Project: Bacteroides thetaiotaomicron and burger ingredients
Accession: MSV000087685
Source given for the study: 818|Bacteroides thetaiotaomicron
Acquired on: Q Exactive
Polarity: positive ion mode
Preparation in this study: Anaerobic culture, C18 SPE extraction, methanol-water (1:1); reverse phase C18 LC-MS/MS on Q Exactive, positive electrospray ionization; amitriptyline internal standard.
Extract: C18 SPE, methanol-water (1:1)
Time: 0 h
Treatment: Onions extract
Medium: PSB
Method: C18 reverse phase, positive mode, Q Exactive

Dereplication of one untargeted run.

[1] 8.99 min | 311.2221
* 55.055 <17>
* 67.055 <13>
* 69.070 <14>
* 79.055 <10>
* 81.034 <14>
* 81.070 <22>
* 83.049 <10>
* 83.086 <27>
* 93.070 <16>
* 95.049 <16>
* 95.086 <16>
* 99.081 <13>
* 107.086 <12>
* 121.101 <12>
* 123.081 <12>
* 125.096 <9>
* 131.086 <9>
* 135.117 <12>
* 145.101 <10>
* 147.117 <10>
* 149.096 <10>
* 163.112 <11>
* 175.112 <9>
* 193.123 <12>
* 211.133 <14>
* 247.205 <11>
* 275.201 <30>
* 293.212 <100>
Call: Ion formula C18H31O4+; adduct and structure open.
Peak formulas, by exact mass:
- 293.212: C18H29O3+
- 275.201: C18H27O2+
- 247.205: C17H27O+
- 211.133: C12H19O3+
- 193.123: C12H17O2+
- 163.112: C11H15O+
- 149.096: C10H13O+
- 147.117: C11H15+
- 145.101: C11H13+
- 135.117: C10H15+
- 131.086: C10H11+
- 125.096: C8H13O+
- 123.081: C8H11O+
- 121.101: C9H13+
- 107.086: C8H11+
- 99.081: C6H11O+
- 95.086: C7H11+
- 95.049: C6H7O+
- 93.070: C7H9+
- 83.086: C6H11+
- 83.049: C5H7O+
- 81.070: C6H9+
- 81.034: C5H5O+
- 79.055: C6H7+
- 69.070: C5H9+
- 67.055: C5H7+
- 55.055: C4H7+

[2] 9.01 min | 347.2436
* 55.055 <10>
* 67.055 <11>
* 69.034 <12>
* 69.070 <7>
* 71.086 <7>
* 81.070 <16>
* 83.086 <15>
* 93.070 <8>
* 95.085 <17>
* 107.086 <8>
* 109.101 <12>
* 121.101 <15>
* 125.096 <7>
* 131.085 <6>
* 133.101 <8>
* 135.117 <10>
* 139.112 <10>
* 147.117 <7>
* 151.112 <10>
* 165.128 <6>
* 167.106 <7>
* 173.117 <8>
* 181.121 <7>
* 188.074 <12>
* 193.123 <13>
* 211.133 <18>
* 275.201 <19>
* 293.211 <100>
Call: Likely formula C18H34O6 ([M+H]+, ion C18H35O6+).
Peak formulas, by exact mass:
- 293.211: C18H29O3+
- 275.201: C18H27O2+
- 173.117: C9H17O3+
- 167.106: C10H15O2+
- 165.128: C11H17O+
- 151.112: C10H15O+
- 147.117: C11H15+
- 139.112: C9H15O+
- 135.117: C10H15+
- 133.101: C10H13+
- 131.085: C10H11+
- 125.096: C8H13O+
- 121.101: C9H13+
- 109.101: C8H13+
- 107.086: C8H11+
- 95.085: C7H11+
- 93.070: C7H9+
- 83.086: C6H11+
- 81.070: C6H9+
- 71.086: C5H11+
- 69.070: C5H9+
- 69.034: C4H5O+
- 67.055: C5H7+
- 55.055: C4H7+

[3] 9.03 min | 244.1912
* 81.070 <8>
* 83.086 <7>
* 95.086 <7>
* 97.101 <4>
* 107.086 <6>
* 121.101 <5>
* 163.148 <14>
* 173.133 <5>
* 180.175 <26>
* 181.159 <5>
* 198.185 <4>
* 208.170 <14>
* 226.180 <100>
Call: Likely formula C13H25NO3 ([M+H]+, ion C13H26NO3+).
Peak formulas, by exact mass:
- 226.180: C13H24NO2+
- 208.170: C13H22NO+
- 198.185: C12H24NO+
- 181.159: C12H21O+
- 180.175: C12H22N+
- 173.133: C13H17+
- 163.148: C12H19+
- 121.101: C9H13+
- 107.086: C8H11+
- 97.101: C7H13+
- 95.086: C7H11+
- 83.086: C6H11+
- 81.070: C6H9+
Chance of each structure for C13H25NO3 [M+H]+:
- 13-amino-13-oxotridecanoic acid, NC(=O)CCCCCCCCCCCC(=O)O (in silico) (21%)
- something else (79%)

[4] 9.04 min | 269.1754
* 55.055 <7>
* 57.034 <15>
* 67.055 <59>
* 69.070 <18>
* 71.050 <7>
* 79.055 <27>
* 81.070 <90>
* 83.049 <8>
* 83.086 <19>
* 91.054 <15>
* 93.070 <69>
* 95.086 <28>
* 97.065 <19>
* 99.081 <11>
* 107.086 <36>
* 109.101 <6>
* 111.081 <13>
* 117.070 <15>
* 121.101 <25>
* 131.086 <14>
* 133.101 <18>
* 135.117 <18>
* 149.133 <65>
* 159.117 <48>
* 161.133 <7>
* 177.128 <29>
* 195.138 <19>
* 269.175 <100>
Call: Ion formula C15H25O4+; adduct and structure open.
Peak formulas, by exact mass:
- 269.175: C15H25O4+ (precursor)
- 195.138: C12H19O2+
- 177.128: C12H17O+
- 161.133: C12H17+
- 159.117: C12H15+
- 149.133: C11H17+
- 135.117: C10H15+
- 133.101: C10H13+
- 131.086: C10H11+
- 121.101: C9H13+
- 117.070: C9H9+
- 111.081: C7H11O+
- 109.101: C8H13+
- 107.086: C8H11+
- 99.081: C6H11O+
- 97.065: C6H9O+
- 95.086: C7H11+
- 93.070: C7H9+
- 91.054: C7H7+
- 83.086: C6H11+
- 83.049: C5H7O+
- 81.070: C6H9+
- 79.055: C6H7+
- 71.050: C4H7O+
- 69.070: C5H9+
- 67.055: C5H7+
- 57.034: C3H5O+
- 55.055: C4H7+

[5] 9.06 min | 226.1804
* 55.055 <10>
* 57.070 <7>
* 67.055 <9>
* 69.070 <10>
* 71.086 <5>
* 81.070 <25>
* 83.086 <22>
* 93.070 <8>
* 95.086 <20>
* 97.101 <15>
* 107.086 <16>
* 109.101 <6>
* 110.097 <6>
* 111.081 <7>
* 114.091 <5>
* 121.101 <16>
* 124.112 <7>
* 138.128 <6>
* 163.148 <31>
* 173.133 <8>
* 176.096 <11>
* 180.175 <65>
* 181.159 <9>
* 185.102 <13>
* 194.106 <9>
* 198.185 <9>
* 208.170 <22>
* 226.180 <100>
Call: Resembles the [M+H-H2O]+ spectrum of FA 13:1;O2 (m/z 227.1642); the precursor differs by +HN -O. Ion formula C13H24NO2+. The link is tentative. May be an in-source fragment of 3.
Peak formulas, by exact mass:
- 226.180: C13H24NO2+ (precursor)
- 181.159: C12H21O+
- 180.175: C12H22N+
- 163.148: C12H19+
- 138.128: C9H16N+
- 124.112: C8H14N+
- 121.101: C9H13+
- 114.091: C6H12NO+
- 111.081: C7H11O+
- 110.097: C7H12N+
- 109.101: C8H13+
- 107.086: C8H11+
- 97.101: C7H13+
- 95.086: C7H11+
- 93.070: C7H9+
- 83.086: C6H11+
- 81.070: C6H9+
- 71.086: C5H11+
- 69.070: C5H9+
- 67.055: C5H7+
- 57.070: C4H9+
- 55.055: C4H7+
